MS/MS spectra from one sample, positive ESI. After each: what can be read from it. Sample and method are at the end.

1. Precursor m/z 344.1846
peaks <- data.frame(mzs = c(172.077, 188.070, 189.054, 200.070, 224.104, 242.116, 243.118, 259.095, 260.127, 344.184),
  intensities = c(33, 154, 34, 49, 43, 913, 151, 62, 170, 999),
  assignment = c(NA, "C11H10NO2+ (C9H16O2 lost)", NA, "C12H10NO2+ (C8H16O2 lost)", NA, "C15H16NO2+ (C5H10O2 lost)", NA, "C15H15O4+ (C5H11N lost)", "C15H18NO3+ (C5H8O lost)", "C20H26NO4+ precursor"))
Assignment: The ion is C20H26NO4+. Observed at 332 s.

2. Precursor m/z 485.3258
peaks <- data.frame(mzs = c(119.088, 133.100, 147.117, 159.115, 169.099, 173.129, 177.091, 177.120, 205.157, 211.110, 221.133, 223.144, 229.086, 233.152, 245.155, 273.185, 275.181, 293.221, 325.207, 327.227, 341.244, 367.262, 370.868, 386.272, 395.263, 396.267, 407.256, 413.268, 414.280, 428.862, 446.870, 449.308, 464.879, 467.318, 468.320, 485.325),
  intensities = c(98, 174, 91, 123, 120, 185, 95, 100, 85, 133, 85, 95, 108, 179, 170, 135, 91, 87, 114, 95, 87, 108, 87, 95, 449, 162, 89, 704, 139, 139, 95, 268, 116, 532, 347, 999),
  assignment = c(NA, "C10H13+", "C11H15+", NA, "C13H13+", NA, "C11H13O2+", NA, "C14H21O+", "C15H15O+", "C17H17+", NA, "C14H13O3+", "C15H21O2+", "C16H21O2+", "C18H25O2+", NA, NA, NA, NA, "C23H33O2+ (C7H12O3 lost)", "C25H35O2+ (C5H10O3 lost)", NA, NA, NA, NA, "C27H35O3+ (C3H10O2 lost)", "C26H37O4+ (C4H8O lost)", NA, NA, NA, "C30H41O3+ (2 H2O lost)", NA, "C30H43O4+ (H2O lost)", NA, "C30H45O5+ precursor"))
Assignment: The ion is C30H45O5+. Observed at 334 s.

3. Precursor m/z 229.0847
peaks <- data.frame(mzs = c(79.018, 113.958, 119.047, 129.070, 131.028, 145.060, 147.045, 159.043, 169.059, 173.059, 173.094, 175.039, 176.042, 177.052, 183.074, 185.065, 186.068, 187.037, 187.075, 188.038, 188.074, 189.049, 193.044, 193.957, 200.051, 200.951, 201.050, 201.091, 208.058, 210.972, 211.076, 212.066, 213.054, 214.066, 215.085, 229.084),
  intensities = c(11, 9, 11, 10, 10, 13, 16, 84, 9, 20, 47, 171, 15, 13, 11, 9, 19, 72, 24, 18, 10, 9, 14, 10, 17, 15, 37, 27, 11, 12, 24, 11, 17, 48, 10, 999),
  assignment = c("C5H3O+ (C9H10O2 lost)", NA, NA, "C10H9+ (C4H4O3 lost)", NA, NA, "C9H7O2+ (C5H6O lost)", "C10H7O2+ (C4H6O lost)", NA, "C11H9O2+ (C3H4O lost)", NA, "C10H7O3+ (C4H6 lost)", NA, NA, NA, NA, NA, "C11H7O3+ (C3H6 lost)", "C12H11O2+ (C2H2O lost)", NA, NA, NA, NA, NA, NA, NA, NA, "C13H13O2+ (CO lost)", NA, NA, "C14H11O2+ (H2O lost)", NA, "C13H9O3+ (CH4 lost)", NA, NA, "C14H13O3+ precursor"))
Assignment: C14H13O3+; most likely C14H12O3 as [M+H]+. No structure assigned. Observed at 436 s.
Ranked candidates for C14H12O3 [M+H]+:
- Seselin, CC1(C)C=Cc2c(ccc3ccc(=O)oc23)O1: 18%
- Xanthyletin, CC1(C)C=Cc2cc3ccc(=O)oc3cc2O1: 11%
- other: 71%

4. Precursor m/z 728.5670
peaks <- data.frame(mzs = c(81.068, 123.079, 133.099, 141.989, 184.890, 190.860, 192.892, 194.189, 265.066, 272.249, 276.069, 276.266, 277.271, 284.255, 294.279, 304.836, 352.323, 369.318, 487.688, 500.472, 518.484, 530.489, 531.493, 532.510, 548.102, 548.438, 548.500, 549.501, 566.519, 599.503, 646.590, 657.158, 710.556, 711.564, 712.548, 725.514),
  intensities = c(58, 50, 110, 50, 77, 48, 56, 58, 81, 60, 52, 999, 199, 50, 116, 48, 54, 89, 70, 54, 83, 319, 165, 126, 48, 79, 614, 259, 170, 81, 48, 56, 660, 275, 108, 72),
  assignment = c(NA, NA, NA, NA, NA, NA, NA, "C13H24N+", NA, NA, "C10H14NO8+", "C19H34N+", NA, NA, "C19H36NO+", NA, "C22H42NO2+", "C26H41O+", NA, NA, NA, NA, NA, "C35H66NO2+ (C6H12O7 lost)", NA, NA, "C35H66NO3+ (C6H12O6 lost)", NA, NA, "C39H67O4+ (C2H11NO5 lost)", NA, NA, "C41H76NO8+ (H2O lost)", NA, NA, NA))
Assignment: [M+H]+ of HexCer 35:2;O3, C41H77NO9. Observed at 722 s.

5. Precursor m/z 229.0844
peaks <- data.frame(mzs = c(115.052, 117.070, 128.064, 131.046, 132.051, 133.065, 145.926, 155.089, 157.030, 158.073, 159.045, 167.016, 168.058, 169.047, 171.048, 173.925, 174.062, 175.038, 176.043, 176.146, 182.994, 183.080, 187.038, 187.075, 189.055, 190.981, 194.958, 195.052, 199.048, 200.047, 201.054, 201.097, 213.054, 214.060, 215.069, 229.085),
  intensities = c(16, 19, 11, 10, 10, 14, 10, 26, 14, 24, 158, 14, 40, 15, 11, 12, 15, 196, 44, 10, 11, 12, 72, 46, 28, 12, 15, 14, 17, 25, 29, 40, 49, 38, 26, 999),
  assignment = c(NA, "C9H9+ (C5H4O3 lost)", NA, NA, NA, "C9H9O+ (C5H4O2 lost)", NA, NA, NA, NA, "C10H7O2+ (C4H6O lost)", NA, NA, NA, NA, NA, NA, "C10H7O3+ (C4H6 lost)", NA, NA, NA, "C13H11O+ (CH2O2 lost)", "C11H7O3+ (C3H6 lost)", "C12H11O2+ (C2H2O lost)", "C11H9O3+ (C3H4 lost)", NA, NA, NA, NA, NA, "C12H9O3+ (C2H4 lost)", NA, "C13H9O3+ (CH4 lost)", NA, "C13H11O3+ (CH2 lost)", "C14H13O3+ precursor"))
Assignment: C14H13O3+; most likely C14H12O3 as [M+H]+. No structure assigned. Observed at 438 s.
Ranked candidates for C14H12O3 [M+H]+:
- Seselin, CC1(C)C=Cc2c(ccc3ccc(=O)oc23)O1: 18%
- Xanthyletin, CC1(C)C=Cc2cc3ccc(=O)oc3cc2O1: 11%
- other: 71%

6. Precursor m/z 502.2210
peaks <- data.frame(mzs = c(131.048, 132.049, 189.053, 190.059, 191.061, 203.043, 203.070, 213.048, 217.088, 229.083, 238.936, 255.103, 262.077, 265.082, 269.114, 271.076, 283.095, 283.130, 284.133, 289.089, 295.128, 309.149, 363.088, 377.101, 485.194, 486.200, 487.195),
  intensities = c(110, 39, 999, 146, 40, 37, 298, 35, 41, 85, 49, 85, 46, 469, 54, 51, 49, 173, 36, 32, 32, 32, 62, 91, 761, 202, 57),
  assignment = c("C9H7O+", NA, "C11H9O3+", NA, NA, NA, "C12H11O3+", NA, NA, NA, NA, "C16H15O3+", NA, NA, NA, "C19H11O2+", "C17H15O4+", NA, NA, NA, NA, NA, "C21H15O6+ (C9H17N lost)", "C22H17O6+ (C8H15N lost)", "C30H29O6+ (NH3 lost)", NA, NA))
Assignment: C30H32NO6+; most likely C30H28O6 as [M+NH4]+. No structure assigned. Observed at 466 s.

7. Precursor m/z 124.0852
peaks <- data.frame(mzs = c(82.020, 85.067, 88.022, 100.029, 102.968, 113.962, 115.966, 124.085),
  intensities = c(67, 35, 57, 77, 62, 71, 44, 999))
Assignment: Unassigned. Observed at 571 s.

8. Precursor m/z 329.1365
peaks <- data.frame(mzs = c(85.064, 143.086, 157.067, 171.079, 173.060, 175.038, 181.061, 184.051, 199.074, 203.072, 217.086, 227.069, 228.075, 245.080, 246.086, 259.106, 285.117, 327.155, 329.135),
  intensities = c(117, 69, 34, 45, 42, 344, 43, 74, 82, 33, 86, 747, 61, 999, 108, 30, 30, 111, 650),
  assignment = c("C5H9O+", "C11H11+ (C8H10O5 lost)", NA, "C12H11O+ (C7H10O4 lost)", "C11H9O2+ (C8H12O3 lost)", "C10H7O3+ (C9H14O2 lost)", NA, NA, "C13H11O2+ (C6H10O3 lost)", NA, "C13H13O3+ (C6H8O2 lost)", "C14H11O3+ (C5H10O2 lost)", NA, "C14H13O4+ (C5H8O lost)", NA, NA, NA, NA, "C19H21O5+ precursor"))
Assignment: The ion is C19H21O5+. Likely class: Coumarins and derivatives. Observed at 353 s.
Ranked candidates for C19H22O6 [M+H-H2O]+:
- CC(C)CC(=O)OC1C(O)c2c(ccc3ccc(=O)oc23)OC1(C)C: 13%
- other: 87%

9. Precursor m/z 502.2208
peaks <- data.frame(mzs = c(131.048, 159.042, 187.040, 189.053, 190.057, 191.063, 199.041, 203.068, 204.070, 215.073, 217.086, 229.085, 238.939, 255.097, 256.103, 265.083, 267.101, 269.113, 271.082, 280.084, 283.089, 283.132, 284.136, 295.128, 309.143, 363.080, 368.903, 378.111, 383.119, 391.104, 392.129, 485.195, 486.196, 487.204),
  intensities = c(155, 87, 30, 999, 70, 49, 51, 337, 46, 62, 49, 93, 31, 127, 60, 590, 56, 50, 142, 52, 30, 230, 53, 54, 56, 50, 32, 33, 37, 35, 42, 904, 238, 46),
  assignment = c("C9H7O+", NA, NA, "C11H9O3+", NA, NA, NA, NA, NA, NA, "C13H13O3+", "C14H13O3+", NA, NA, NA, "C17H13O3+", "C17H15O3+", NA, NA, NA, NA, "C18H19O3+", NA, NA, NA, NA, NA, NA, NA, NA, NA, "C30H29O6+ (NH3 lost)", NA, NA))
Assignment: C30H32NO6+; most likely C30H28O6 as [M+NH4]+. No structure assigned. Likely class: Coumarins and derivatives. Observed at 467 s.

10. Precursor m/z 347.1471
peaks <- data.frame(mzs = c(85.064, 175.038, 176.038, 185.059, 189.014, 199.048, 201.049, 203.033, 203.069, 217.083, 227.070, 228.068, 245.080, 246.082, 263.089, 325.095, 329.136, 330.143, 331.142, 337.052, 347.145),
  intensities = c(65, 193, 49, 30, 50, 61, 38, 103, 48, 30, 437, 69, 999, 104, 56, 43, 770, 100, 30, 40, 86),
  assignment = c("C5H9O+", "C10H7O3+ (C9H16O3 lost)", NA, NA, NA, NA, NA, "C11H7O4+ (C8H16O2 lost)", "C12H11O3+ (C7H12O3 lost)", NA, "C14H11O3+ (C5H12O3 lost)", NA, "C14H13O4+ (C5H10O2 lost)", NA, "C14H15O5+ (C5H8O lost)", NA, "C19H21O5+ (H2O lost)", NA, NA, NA, "C19H23O6+ precursor"))
Assignment: C19H23O6+; most likely C19H22O6 as [M+H]+. No structure assigned. Observed at 353 s.
Ranked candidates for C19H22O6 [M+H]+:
- CC(C)CC(=O)OC1C(O)c2c(ccc3ccc(=O)oc23)OC1(C)C: 47%
- CCC(C)C(=O)OC1C(O)c2c(ccc3ccc(=O)oc23)OC1(C)C: 8%
- CC(C)CC(=O)OC1c2c(ccc3ccc(=O)oc23)OC(C)(C)C1O: 3%
- other: 42%

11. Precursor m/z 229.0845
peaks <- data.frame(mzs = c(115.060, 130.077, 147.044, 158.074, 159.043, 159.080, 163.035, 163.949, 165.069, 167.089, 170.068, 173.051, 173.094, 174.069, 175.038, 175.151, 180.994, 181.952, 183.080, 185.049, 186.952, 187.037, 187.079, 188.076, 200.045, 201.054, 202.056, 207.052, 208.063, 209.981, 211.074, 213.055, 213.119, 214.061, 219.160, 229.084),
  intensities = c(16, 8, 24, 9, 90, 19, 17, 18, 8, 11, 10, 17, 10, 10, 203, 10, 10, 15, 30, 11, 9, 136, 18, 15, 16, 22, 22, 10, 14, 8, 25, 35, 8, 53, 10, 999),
  assignment = c(NA, NA, "C9H7O2+ (C5H6O lost)", NA, "C10H7O2+ (C4H6O lost)", "C11H11O+ (C3H2O2 lost)", NA, NA, NA, NA, NA, NA, NA, NA, "C10H7O3+ (C4H6 lost)", NA, NA, NA, "C13H11O+ (CH2O2 lost)", NA, NA, "C11H7O3+ (C3H6 lost)", NA, NA, NA, "C12H9O3+ (C2H4 lost)", NA, NA, NA, NA, "C14H11O2+ (H2O lost)", "C13H9O3+ (CH4 lost)", NA, NA, NA, "C14H13O3+ precursor"))
Assignment: C14H13O3+; most likely C14H12O3 as [M+H]+. No structure assigned. Observed at 414 s.
Ranked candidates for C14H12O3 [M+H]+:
- Seselin, CC1(C)C=Cc2c(ccc3ccc(=O)oc23)O1: 18%
- Xanthyletin, CC1(C)C=Cc2cc3ccc(=O)oc3cc2O1: 11%
- other: 71%

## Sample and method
Organism or sample type: Citrus sinensis
MS platform: maXis 4G
Preparation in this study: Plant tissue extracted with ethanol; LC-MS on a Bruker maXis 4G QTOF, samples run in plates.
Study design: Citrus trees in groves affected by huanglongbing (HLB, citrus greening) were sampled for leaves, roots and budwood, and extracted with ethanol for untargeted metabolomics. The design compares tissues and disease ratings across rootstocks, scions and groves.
Strain: Parson Brown
Material: Leaf
Health: Unclassified
Genotype: rootstock: Sour Orange
Hlb disease rating: 2
Data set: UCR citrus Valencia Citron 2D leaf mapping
